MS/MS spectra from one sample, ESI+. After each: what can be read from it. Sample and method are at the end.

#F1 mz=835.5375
strong (>30%): 575.5035 [C37H67O4+] 576.5068
medium (5-30%): 184.0734 283.0190 311.2603 [C19H35O3+] 577.5109
weak (<5%): 81.0697 83.0861 95.0862 97.1026 109.1006 111.1149 121.1011 135.1178 149.1288 219.2125 237.2204 265.2538 [C18H33O+] 339.2914 576.3702 780.5532 832.5063 832.6396
Call: C43H80O13P+; most likely C43H79O13P as [M+H]+. No structure assigned. Class: Glycerophospholipids. (p = 0.91). Elutes at 8.7 min.

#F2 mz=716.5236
strong (>30%): 575.5040 [C37H67O4+ loss of C2H8NO4P] 576.5074
medium (5-30%): 184.0745 [C5H15NO4P+] 237.2225 [C16H29O+] 265.2534 [C18H33O+] 308.2946 [C20H38NO+] 577.5107
weak (<5%): 81.0701 83.0860 95.0859 97.1015 109.1010 111.1165 121.1016 123.1174 135.1169 [C10H15+] 137.1331 149.1337 163.1480 219.2113 238.2257 247.2416 266.2585 280.2647 309.2988 311.2583 339.2904 578.5158
Call: Ion formula C39H75NO8P+; adduct and structure open. (p = 1.00). Elutes at 7.5 min.

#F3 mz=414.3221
strong (>30%): 121.0651 [C8H9O+] 165.0918 [C10H13O2+] 271.1550 [C14H23O5+ loss of C9H21N]
medium (5-30%): 71.0866 [C5H11+] 85.1013 [C6H13+] 89.0603 122.0682 133.0865 135.0812 147.0817 [C10H11O+] 166.0948 177.1136 209.1181 [C12H17O3+] 247.2055 248.2101 272.1577 291.2341
weak (<5%): 91.0540 93.0703 [C7H9+] 105.0432 119.0491 119.0861 135.1166 149.0968 163.1125 183.1019 [C10H15O3+] 227.1291 [C12H19O4+ loss of C11H25NO] 292.2361
Call: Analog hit: MG 18:3 | [M+NH4]+ | delta +44.0262 | +C2H4O. Likely C23H40O5, observed as [M+NH4]+. The link is tentative. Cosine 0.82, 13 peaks. Elutes at 7.1 min.

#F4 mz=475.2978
strong (>30%): 251.0460 [C12H12O4P+] 307.1105 [C16H20O4P+ loss of C12H24] 363.1736 [C20H28O4P+ loss of C8H16]
medium (5-30%): 252.0510 308.1112 364.1769 419.2413
weak (<5%): 175.0150 [C6H8O4P+] 251.0094 309.1196
Call: C28H44O4P+; most likely C28H43O4P as [M+H]+. No structure assigned. (p = 0.90). Elutes at 7.8 min.
Possible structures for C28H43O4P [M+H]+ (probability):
  bis(2,4-ditert-butylphenyl) hydrogen phosphate, CC(C)(C)c1ccc(OP(=O)(O)Oc2ccc(C(C)(C)C)cc2C(C)(C)C)c(C(C)(C)C)c1: 0.30
  bis(2,6-ditert-butylphenyl) hydrogen phosphate, CC(C)(C)c1cccc(C(C)(C)C)c1OP(=O)(O)Oc1c(C(C)(C)C)cccc1C(C)(C)C: 0.07
  CC(C)(C)CC(C)(C)c1ccc(OP(=O)(O)Oc2ccc(C(C)(C)CC(C)(C)C)cc2)cc1: 0.04
  bis(3,5-ditert-butylphenyl) hydrogen phosphate, CC(C)(C)c1cc(OP(=O)(O)Oc2cc(C(C)(C)C)cc(C(C)(C)C)c2)cc(C(C)(C)C)c1: 0.03
  not listed: 0.56

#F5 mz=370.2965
strong (>30%): 121.0649 [C8H9O+] 165.0919 [C10H13O2+]
medium (5-30%): 71.0859 [C5H11+] 85.1014 [C6H13+] 89.0601 93.0707 [C7H9+] 122.0687 133.0872 147.0797 [C10H11O+] 227.1286 [C12H19O4+ loss of C9H21N] 247.2070
weak (<5%): 90.0638 91.0550 95.0502 [C6H7O+] 103.0545 105.0447 105.0730 119.0509 119.0848 135.0807 139.0739 149.0973 166.0974 183.1015 209.1192 228.1331 283.2683 291.2347
Call: C21H40NO4+; most likely C21H36O4 as [M+NH4]+. No structure assigned. (p = 0.97). Elutes at 7.2 min.
Possible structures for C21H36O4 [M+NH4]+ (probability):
  CCCCCCC(C)(C)c1ccc(OCCOCCOCCO)cc1: 0.29
  not listed: 0.71

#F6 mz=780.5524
strong (>30%): 146.9820 [C2H5NaO4P+] 575.5039 597.4860 721.4780 [C39H71NaO8P+ loss of C3H9N] 780.5519 [C42H80NNaO8P+ precursor]
medium (5-30%): 86.0970 [C5H12N+] 164.9929 [C2H7NaO5P+] 576.5069 598.4891 599.4930 722.4813 723.4851
weak (<5%): 95.0864 109.0997 121.1013 135.1175 147.9855 149.1344 184.0738 237.2225 247.2417 265.2545 439.2234 467.2533 [C23H41NaO6P+] 476.3116 504.3459 526.3293 577.5104
Call: Ion formula C42H80NNaO8P+; adduct and structure open. (p = 0.98). Elutes at 8.7 min.

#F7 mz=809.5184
strong (>30%): 549.4894 [C35H65O4+] 550.4930
medium (5-30%): 184.0738 [C9H12O4+•] 237.2201 239.2374 [C16H31O+] 547.4734 [C35H63O4+] 548.4771 551.4922
weak (<5%): 81.0690 83.0858 95.0851 97.1033 121.0961 123.1185 135.1175 137.1344 146.9818 149.1343 151.1488 185.0758 219.2137 238.2250 261.1047 311.2527 313.2747 314.2845 549.3221 552.5039
Call: C41H78O13P+; most likely C41H77O13P as [M+H]+. No structure assigned. Class: Glycerophospholipids. (p = 0.92). Elutes at 8.2 min.

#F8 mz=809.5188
strong (>30%): 549.4880 [C35H65O4+] 550.4924
medium (5-30%): 184.0724 237.2216 [C16H29O+] 239.2373 [C16H31O+] 313.2751 [C19H37O3+] 547.4719 [C35H63O4+] 548.4756 551.4938
weak (<5%): 81.0706 83.0852 85.1042 95.0844 97.1031 109.1024 111.1176 121.1024 123.1172 135.1165 137.1350 155.0091 219.2105 221.2272 238.2281 240.2406 311.2595 476.3137 550.3591
Call: C41H78O13P+; most likely C41H77O13P as [M+H]+. No structure assigned. (p = 0.92). Elutes at 7.6 min.

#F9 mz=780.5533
strong (>30%): 146.9822 [C2H5NaO4P+] 575.5042 597.4866 721.4788 [C39H71NaO8P+ loss of C3H9N] 780.5522
medium (5-30%): 86.0971 [C5H12N+] 164.9931 [C2H7NaO5P+] 576.5084 598.4890 599.4937 722.4819 723.4856
weak (<5%): 95.0857 97.1016 121.1009 135.1165 147.9855 148.9864 184.0747 219.2122 237.2227 265.2527 439.2224 467.2550 [C23H41NaO6P+] 476.3130 504.3432 526.3277 577.5134
Call: Ion formula C42H80NNaO8P+; adduct and structure open. Class: Glycerophospholipids. (p = 0.98). Elutes at 8.2 min.

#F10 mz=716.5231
strong (>30%): 575.5039 [C37H67O4+ loss of C2H8NO4P] 576.5073
medium (5-30%): 184.0739 [C5H15NO4P+] 237.2215 [C16H29O+] 265.2527 [C18H33O+] 308.2951 [C20H38NO+] 577.5115
weak (<5%): 69.0703 81.0704 83.0860 95.0857 97.1011 109.1014 111.1169 121.1013 123.1167 135.1171 137.1326 149.1322 163.1497 219.2107 238.2254 247.2428 266.2576 280.2622 309.2976 311.2582 339.2901
Call: Ion formula C39H75NO8P+; adduct and structure open. Class: Glycerophospholipids. (p = 1.00). Elutes at 7.4 min.

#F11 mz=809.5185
strong (>30%): 549.4882 [C35H65O4+] 550.4927
medium (5-30%): 184.0730 [C9H12O4+•] 237.2197 239.2380 [C16H31O+] 547.4737 [C35H63O4+] 548.4768 551.4952
weak (<5%): 83.0849 95.0840 97.1054 109.1027 111.1170 121.1032 123.1143 135.1182 137.1311 146.9819 149.1335 151.1487 163.1497 219.2156 238.2295 261.1030 311.2584 [C19H35O3+] 313.2731 [C19H37O3+] 504.3385 576.5077
Call: C41H78O13P+; most likely C41H77O13P as [M+H]+. No structure assigned. (p = 0.92). Elutes at 8.2 min.

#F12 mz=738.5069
strong (>30%): 120.9669 164.0092 [C2H8NNaO4P+] 184.0740 575.5040 597.4855 [C37H66NaO4+ loss of C2H8NO4P] 695.4641 [C37H69NaO8P+ loss of C2H5N] 738.5055 [C39H74NNaO8P+ precursor]
medium (5-30%): 185.0779 186.0785 441.2400 549.4885 550.4923 576.5067 598.4910 599.4894 696.4691 697.4645
weak (<5%): 95.0851 138.9750 145.9987 [C2H6NNaO3P+] 182.0193 237.2223 [C16H29O+] 265.2516 413.2038 551.4904 577.5118 615.4956 735.5626
Call: Ion formula C39H74NNaO8P+; adduct and structure open. Class: Glycerophospholipids. (p = 0.95). Elutes at 9.3 min.

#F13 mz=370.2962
strong (>30%): 121.0653 [C8H9O+] 165.0915 [C10H13O2+]
medium (5-30%): 85.1024 [C6H13+] 89.0607 93.0705 [C7H9+] 122.0682 133.0864 147.0810 [C10H11O+] 227.1285 [C12H19O4+ loss of C9H21N] 247.2082
weak (<5%): 71.0831 91.0548 95.0502 103.0538 105.0463 105.0702 119.0889 123.0696 135.0815 139.0771 149.0984 163.1141 166.0969 183.1048 209.1172 228.1313 248.2100 291.2340
Call: C21H40NO4+; most likely C21H36O4 as [M+NH4]+. No structure assigned. (p = 0.96). Elutes at 7.3 min.
Possible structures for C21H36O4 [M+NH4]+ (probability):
  CCCCCCC(C)(C)c1ccc(OCCOCCOCCO)cc1: 0.29
  not listed: 0.71

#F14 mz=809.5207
strong (>30%): 549.4896 [C35H65O4+] 550.4926
medium (5-30%): 184.0736 237.2216 [C16H29O+] 239.2387 [C16H31O+] 547.4719 [C35H63O4+] 548.4756 551.4975
weak (<5%): 83.0857 85.1006 95.0857 97.1019 109.1015 121.1016 123.1181 135.1161 137.1317 219.2122 221.2253 238.2258 311.2595 313.2728 548.4224 575.5024
Call: C41H78O13P+; most likely C41H77O13P as [M+H]+. No structure assigned. (p = 0.92). Elutes at 7.6 min.

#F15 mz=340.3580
strong (>30%): 340.3582 [C22H46NO+ precursor]
medium (5-30%): 88.0761 [C4H10NO+]
weak (<5%): 338.3450
Call: C22H46NO+; most likely C22H45NO as [M+H]+. No structure assigned. (p = 0.98). Elutes at 9.6 min.
Possible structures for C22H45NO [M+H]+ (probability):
  N-octadecylbutanamide, CCCCCCCCCCCCCCCCCCNC(=O)CCC: 0.11
  4-octadecylmorpholine, CCCCCCCCCCCCCCCCCCN1CCOCC1: 0.06
  2-methyl-N-octadecylpropanamide, CCCCCCCCCCCCCCCCCCNC(=O)C(C)C: 0.03
  not listed: 0.80

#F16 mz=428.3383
strong (>30%): 121.0646 [C8H9O+] 165.0924 [C10H13O2+] 261.2196 271.1546 [C14H23O5+ loss of C10H23N]
medium (5-30%): 85.1022 [C6H13+] 89.0434 89.0604 93.0678 103.0573 122.0696 133.0874 135.0798 [C9H11O+] 147.0786 166.0937 177.1127 189.0066 209.1183 [C12H17O3+] 262.2284 [C18H30O+•] 272.1569 305.2523 311.1929 329.2017
Call: Ion formula C24H46NO5+; adduct and structure open. (p = 0.97). Elutes at 7.5 min.

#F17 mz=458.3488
strong (>30%): 89.0602 121.0651 [C8H9O+] 133.0863 165.0915 [C10H13O2+] 247.2067 [C17H27O+] 291.2328 315.1813 [C16H27O6+ loss of C9H21N]
medium (5-30%): 71.0867 [C5H11+] 85.1014 [C6H13+] 93.0699 [C7H9+] 122.0685 147.0808 [C10H11O+] 149.0964 [C10H13O+] 166.0946 177.1138 209.1178 [C12H17O3+] 227.1283 [C12H19O4+] 248.2097 271.1550 [C14H23O5+ loss of C11H25NO] 292.2363 316.1855 377.1924 441.3234 [C25H45O6+ loss of NH3]
weak (<5%): 91.0545 135.0815 [C9H11O+] 163.1121 [C11H15O+] 210.1216 337.1650
Call: C25H48NO6+; most likely C25H44O6 as [M+NH4]+. No structure assigned. Class: Benzene and substituted derivatives. (p = 0.96). Elutes at 7.2 min.
Possible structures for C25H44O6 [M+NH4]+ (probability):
  CCCCCCC(C)(C)c1ccc(OCCOCCOCCOCCOCCO)cc1: 0.43
  CCCCCCCCCc1ccc(OCCOCCOCCOCCOCCO)cc1: 0.11
  CCCCCC(C)(CC)c1ccc(OCCOCCOCCOCCOCCO)cc1: 0.04
  CCC(C)CCC(CC)c1ccc(OCCOCCOCCOCCOCCO)cc1: 0.04
  not listed: 0.38

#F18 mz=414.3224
strong (>30%): 121.0651 [C8H9O+] 165.0916 [C10H13O2+] 247.2067 271.1552 [C14H23O5+ loss of C9H21N]
medium (5-30%): 71.0861 [C5H11+] 85.1016 [C6H13+] 89.0599 93.0704 [C7H9+] 122.0681 133.0863 147.0809 [C10H11O+] 166.0951 183.1020 [C10H15O3+] 209.1185 [C12H17O3+] 227.1287 [C12H19O4+ loss of C11H25NO] 248.2090 272.1583 291.2332
weak (<5%): 91.0548 95.0495 [C6H7O+] 103.0547 105.0452 119.0504 135.0812 149.0969 163.1132 177.1136 292.2372
Call: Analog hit: MG 18:3 | [M+NH4]+ | delta +44.0262 | +C2H4O. Formula C23H40O5, [M+NH4]+. The scaffold is a hypothesis. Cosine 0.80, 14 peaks. Elutes at 7.2 min.

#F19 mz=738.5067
strong (>30%): 120.9665 164.0087 [C2H8NNaO4P+] 184.0742 185.0766 575.5041 597.4863 [C37H66NaO4+ loss of C2H8NO4P] 695.4634 [C37H69NaO8P+ loss of C2H5N] 738.5032 [C39H74NNaO8P+ precursor]
medium (5-30%): 145.9977 [C2H6NNaO3P+] 182.0208 186.0781 237.2213 [C16H29O+] 441.2357 549.4897 550.4901 576.5064 577.5107 598.4896 696.4669 735.5663
weak (<5%): 124.9999 187.0826 265.2547 431.2240 551.4943 597.4093 [C37H58O4P+ loss of C2H16NNaO4] 599.4943 697.4706
Call: Ion formula C39H74NNaO8P+; adduct and structure open. Class: Glycerophospholipids. (p = 0.95). Elutes at 8.8 min.

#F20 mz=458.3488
strong (>30%): 89.0599 121.0651 [C8H9O+] 133.0864 165.0916 [C10H13O2+] 247.2064 [C17H27O+] 291.2327 315.1814 [C16H27O6+ loss of C9H21N]
medium (5-30%): 71.0861 [C5H11+] 85.1013 [C6H13+] 93.0697 [C7H9+] 122.0685 135.0809 [C9H11O+] 147.0809 [C10H11O+] 149.0967 [C10H13O+] 156.0759 163.1125 [C11H15O+] 166.0955 177.1139 186.0876 209.1182 [C12H17O3+] 227.1284 [C12H19O4+] 248.2102 271.1548 [C14H23O5+ loss of C11H25NO] 292.2374 316.1845 441.3219 [C25H45O6+ loss of NH3]
weak (<5%): 199.0946 337.1624
Call: C25H48NO6+; most likely C25H44O6 as [M+NH4]+. No structure assigned. (p = 0.96). Elutes at 7.2 min.
Possible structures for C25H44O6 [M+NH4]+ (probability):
  CCCCCCC(C)(C)c1ccc(OCCOCCOCCOCCOCCO)cc1: 0.43
  CCCCCCCCCc1ccc(OCCOCCOCCOCCOCCO)cc1: 0.11
  CCCCCC(C)(CC)c1ccc(OCCOCCOCCOCCOCCO)cc1: 0.04
  CCC(C)CCC(CC)c1ccc(OCCOCCOCCOCCOCCO)cc1: 0.04
  not listed: 0.38

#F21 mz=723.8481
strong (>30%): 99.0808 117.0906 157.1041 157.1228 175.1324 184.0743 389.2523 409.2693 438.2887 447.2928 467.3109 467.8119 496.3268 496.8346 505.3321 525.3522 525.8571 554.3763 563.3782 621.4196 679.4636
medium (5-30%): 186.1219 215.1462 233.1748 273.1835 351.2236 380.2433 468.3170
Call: No confident match or formula. Elutes at 9.6 min.

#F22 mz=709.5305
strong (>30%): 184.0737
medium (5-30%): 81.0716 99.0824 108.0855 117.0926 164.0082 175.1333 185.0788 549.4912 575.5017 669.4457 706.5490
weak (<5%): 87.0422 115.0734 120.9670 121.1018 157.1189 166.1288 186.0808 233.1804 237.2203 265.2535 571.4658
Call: Not annotated. Elutes at 8.9 min.

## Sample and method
Source given for the study: food metagenome
Acquired on: maXis
Preparation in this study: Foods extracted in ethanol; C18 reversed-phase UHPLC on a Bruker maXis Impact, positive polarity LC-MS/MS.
This injection: method: C18 RP-UHPLC, positive mode, maXis Impact; material: food; dose: 1x dilution; extract: ethanol
Study: FOOD Project - Plate 1
Accession: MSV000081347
